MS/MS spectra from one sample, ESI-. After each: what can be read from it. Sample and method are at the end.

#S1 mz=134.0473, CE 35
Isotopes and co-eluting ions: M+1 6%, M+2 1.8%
65.014 31 C3HN2-
92.025 96 C4H2N3-
107.036 355 C4H3N4-
134.047 999 C5H4N5- precursor
Interpretation: C5H5N5, seen as [M-H]-; assigned to Adenine, Nc1nc[nH]c2ncnc1-2. Estimated probability 0.95. Retention 9.2 min.
Structure candidates for C5H5N5 [M-H]-, most likely first: Adenine, Nc1nc[nH]c2ncnc1-2: 0.95; other: 0.05

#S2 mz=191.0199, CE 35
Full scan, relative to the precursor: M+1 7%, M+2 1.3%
57.034 79 C3H5O-
67.019 40 C4H3O-
85.029 262 C4H5O2-
87.008 498 C3H3O3-
111.008 999 C5H3O3-
129.019 55 C5H5O4-
191.020 92 C6H7O7- precursor
Interpretation: Level 2: Citric acid | C6H8O7 | [M-H]- | O=C(O)CC(O)(CC(=O)O)C(=O)O. Compound class: Carboxylic acids and derivatives. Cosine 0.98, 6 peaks. Retention 9.2 min.

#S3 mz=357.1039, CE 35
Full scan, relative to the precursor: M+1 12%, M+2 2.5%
71.014 98 C3H3O2-
73.029 13 C3H5O2-
75.008 258 C2H3O3-
85.029 54 C4H5O2-
87.008 17 C3H3O3-
89.024 88 C3H5O3-
99.008 45 C4H3O3-
101.024 97 C4H5O3-
111.008 27 C5H3O3-
113.024 46 C5H5O3-
119.035 24 C4H7O4-
129.019 149 C5H5O4-
131.035 23 C5H7O4-
141.019 27 C6H5O4-
159.029 56 C6H7O5-
177.040 23 C6H9O6-
221.066 11 C8H13O7-
357.103 999 C12H21O12- precursor
Interpretation: Putatively Lactobionic acid (C12H22O12, [M-H]-): O=C(O)C(O)C(O)C(OC1OC(CO)C(O)C(O)C1O)C(O)CO No standard was run, so an isomer is possible. Belongs to Lipids and lipid-like molecules / Fatty Acyls. Retention 9.2 min.

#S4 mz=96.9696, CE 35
78.959 999 O3P-
96.969 77 H2O4P- precursor
Interpretation: The ion is H2O4P-. Possibly formed in the source. Estimated probability 0.98. Retention 9.2 min.

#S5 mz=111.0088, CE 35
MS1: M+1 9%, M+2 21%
55.019 40 C3H3O-
67.019 708 C4H3O-
68.096 23
71.886 26
85.029 33
111.008 999 C5H3O3- precursor
Interpretation: The ion is C5H3O3-. Possibly formed in the source. Estimated probability 1.00. Retention 9.3 min.

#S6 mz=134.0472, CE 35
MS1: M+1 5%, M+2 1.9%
65.014 28 C3HN2-
68.025 12
92.025 101 C4H2N3-
107.036 374 C4H3N4-
134.047 999 C5H4N5- precursor
Interpretation: C5H5N5, seen as [M-H]-; assigned to Adenine, Nc1nc[nH]c2ncnc1-2. Estimated probability 0.95. Retention 9.3 min.
Structure candidates for C5H5N5 [M-H]-, most likely first: Adenine, Nc1nc[nH]c2ncnc1-2: 0.95; other: 0.05

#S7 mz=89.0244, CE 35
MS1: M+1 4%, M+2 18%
59.014 186 C2H3O2-
60.993 58 CHO3-
69.050 25
71.014 49 C3H3O2-
81.083 26
89.024 999 C3H5O3- precursor
Interpretation: The ion is C3H5O3-. Estimated probability 0.98. Retention 9.3 min.

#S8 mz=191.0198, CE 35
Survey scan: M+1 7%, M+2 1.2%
57.034 87 C3H5O-
67.019 40 C4H3O-
85.029 261 C4H5O2-
87.008 504 C3H3O3-
111.008 999 C5H3O3-
129.019 54 C5H5O4-
191.020 88 C6H7O7- precursor
Interpretation: C6H8O7, seen as [M-H]-. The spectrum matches Citric acid, O=C(O)CC(O)(CC(=O)O)C(=O)O (MSI level 2). No standard was run, so an isomer is possible. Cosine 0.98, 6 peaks. Retention 9.3 min.

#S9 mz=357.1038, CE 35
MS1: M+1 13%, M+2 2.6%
71.014 98 C3H3O2-
73.029 17 C3H5O2-
75.009 293 C2H3O3-
85.029 60 C4H5O2-
87.009 19 C3H3O3-
89.024 98 C3H5O3-
96.960 19
99.009 47 C4H3O3-
101.024 96 C4H5O3-
111.009 26 C5H3O3-
113.024 49 C5H5O3-
119.035 29 C4H7O4-
129.019 162 C5H5O4-
131.035 22 C5H7O4-
141.019 28 C6H5O4-
159.030 63 C6H7O5-
177.040 24 C6H9O6-
357.103 999 C12H21O12- precursor
Interpretation: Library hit: Lactobionic acid; C12H22O12; [M-H]-; OC1C(O)C(CO)OC(OC(C(O)CO)C(O)C(O)C(=O)O)C1O. Regioisomers cannot be ruled out by MS2. Retention 9.3 min.

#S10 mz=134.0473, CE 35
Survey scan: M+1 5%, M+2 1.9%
65.014 27 C3HN2-
92.025 103 C4H2N3-
107.036 367 C4H3N4-
134.047 999 C5H4N5- precursor
Interpretation: [M-H]-, C5H5N5, c12nc[nH]c1ncnc2N, Adenine [level 2]. Belongs to Imidazopyrimidines. Retention 9.4 min.

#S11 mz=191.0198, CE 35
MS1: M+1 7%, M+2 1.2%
57.034 85 C3H5O-
67.019 41 C4H3O-
85.029 272 C4H5O2-
87.008 514 C3H3O3-
111.008 999 C5H3O3-
129.019 53 C5H5O4-
191.020 84 C6H7O7- precursor
Interpretation: Neutral formula C6H8O7 ([M-H]-); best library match Citric acid, SMILES O=C(O)CC(O)(CC(=O)O)C(=O)O. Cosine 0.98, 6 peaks. Retention 9.4 min.

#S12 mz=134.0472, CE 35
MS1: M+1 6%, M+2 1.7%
65.014 27 C3HN2-
68.025 11
92.025 112 C4H2N3-
107.036 354 C4H3N4-
134.047 999 C5H4N5- precursor
Interpretation: C5H5N5, seen as [M-H]-; assigned to Adenine, Nc1nc[nH]c2ncnc1-2. Estimated probability 0.95. Retention 9.4 min.
Structure candidates for C5H5N5 [M-H]-, most likely first: Adenine, Nc1nc[nH]c2ncnc1-2: 0.95; other: 0.05

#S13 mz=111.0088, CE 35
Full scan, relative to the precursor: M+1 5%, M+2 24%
55.019 43 C3H3O-
67.019 563 C4H3O-
83.025 61
111.008 999 C5H3O3- precursor
Interpretation: The ion is C5H3O3-. Possibly formed in the source. Estimated probability 1.00. Retention 9.4 min.

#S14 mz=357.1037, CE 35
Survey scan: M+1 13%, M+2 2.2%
71.014 100 C3H3O2-
73.029 17 C3H5O2-
75.009 277 C2H3O3-
78.959 19
85.029 52 C4H5O2-
89.024 101 C3H5O3-
99.009 47 C4H3O3-
101.024 96 C4H5O3-
111.009 26 C5H3O3-
113.024 45 C5H5O3-
119.035 26 C4H7O4-
129.019 150 C5H5O4-
131.035 23 C5H7O4-
141.019 24 C6H5O4-
159.030 67 C6H7O5-
177.040 25 C6H9O6-
256.896 14
357.103 999 C12H21O12- precursor
Interpretation: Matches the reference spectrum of Lactobionic acid. Formula C12H22O12, ion [M-H]-, structure O=C(O)C(O)C(O)C(OC1OC(CO)C(O)C(O)C1O)C(O)CO. A positional isomer or stereoisomer could give the same spectrum. Class: Fatty Acyls. Retention 9.5 min.

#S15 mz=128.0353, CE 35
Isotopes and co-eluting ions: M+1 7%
74.003 57
86.024 55 C3H4NO2-
128.035 999 C5H6NO3- precursor
Interpretation: The ion is C5H6NO3-. Estimated probability 0.95. Retention 9.5 min.

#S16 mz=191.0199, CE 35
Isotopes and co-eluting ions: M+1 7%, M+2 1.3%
57.034 82 C3H5O-
67.019 42 C4H3O-
85.029 262 C4H5O2-
87.008 495 C3H3O3-
111.008 999 C5H3O3-
129.019 54 C5H5O4-
191.020 88 C6H7O7- precursor
Interpretation: Citric acid, C6H8O7, [M-H]-, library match (level 2). SMILES O=C(O)CC(O)(CC(=O)O)C(=O)O. Class: Organic acids and derivatives / Carboxylic acids and derivatives. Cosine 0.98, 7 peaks. Retention 9.5 min.

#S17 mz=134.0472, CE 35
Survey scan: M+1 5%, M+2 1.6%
65.014 26 C3HN2-
68.025 11
92.025 91 C4H2N3-
107.036 347 C4H3N4-
134.047 999 C5H4N5- precursor
Interpretation: C5H5N5, seen as [M-H]-; assigned to Adenine, Nc1nc[nH]c2ncnc1-2. Estimated probability 0.95. Retention 9.5 min.
Structure candidates for C5H5N5 [M-H]-, most likely first: Adenine, Nc1nc[nH]c2ncnc1-2: 0.95; other: 0.05

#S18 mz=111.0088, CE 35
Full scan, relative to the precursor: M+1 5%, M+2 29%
55.019 73 C3H3O-
67.019 602 C4H3O-
83.025 59
88.038 37
111.009 999 C5H3O3- precursor
Interpretation: The ion is C5H3O3-. Possibly formed in the source. Estimated probability 1.00. Retention 9.5 min.

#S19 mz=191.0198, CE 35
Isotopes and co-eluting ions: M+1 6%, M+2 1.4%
57.034 82 C3H5O-
67.019 42 C4H3O-
85.029 262 C4H5O2-
87.008 505 C3H3O3-
111.008 999 C5H3O3-
129.019 53 C5H5O4-
191.020 90 C6H7O7- precursor
Interpretation: [M-H]- of Citric acid (C6H8O7); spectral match. O=C(O)C(O)(CC(=O)O)CC(=O)O No standard was run, so an isomer is possible. (Carboxylic acids and derivatives). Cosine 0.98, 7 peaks. Retention 9.6 min.

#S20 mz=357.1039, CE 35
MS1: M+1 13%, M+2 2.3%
71.013 96 C3H3O2-
75.008 239 C2H3O3-
78.959 18
85.029 54 C4H5O2-
87.008 18 C3H3O3-
89.024 88 C3H5O3-
99.008 35 C4H3O3-
101.024 81 C4H5O3-
111.008 24 C5H3O3-
113.024 41 C5H5O3-
119.034 31 C4H7O4-
129.019 133 C5H5O4-
131.034 22 C5H7O4-
141.019 26 C6H5O4-
159.029 63 C6H7O5-
177.040 24 C6H9O6-
256.895 26
357.103 999 C12H21O12- precursor
Interpretation: [M-H]- of Lactobionic acid (C12H22O12); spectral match. O=C(O)C(O)C(O)C(OC1OC(CO)C(O)C(O)C1O)C(O)CO A positional isomer or stereoisomer could give the same spectrum. Retention 9.6 min.

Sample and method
Source: Homo sapiens
Mass spectrometer: Thermo Orbitrap Fusion Lumos Tribrid
Run details: method: HILIC negative mode; clinical group: leukemia; material: pre-infusion CD19 CAR-T cells; outcome: Short term responders; sample source: CAR-T cells
Title: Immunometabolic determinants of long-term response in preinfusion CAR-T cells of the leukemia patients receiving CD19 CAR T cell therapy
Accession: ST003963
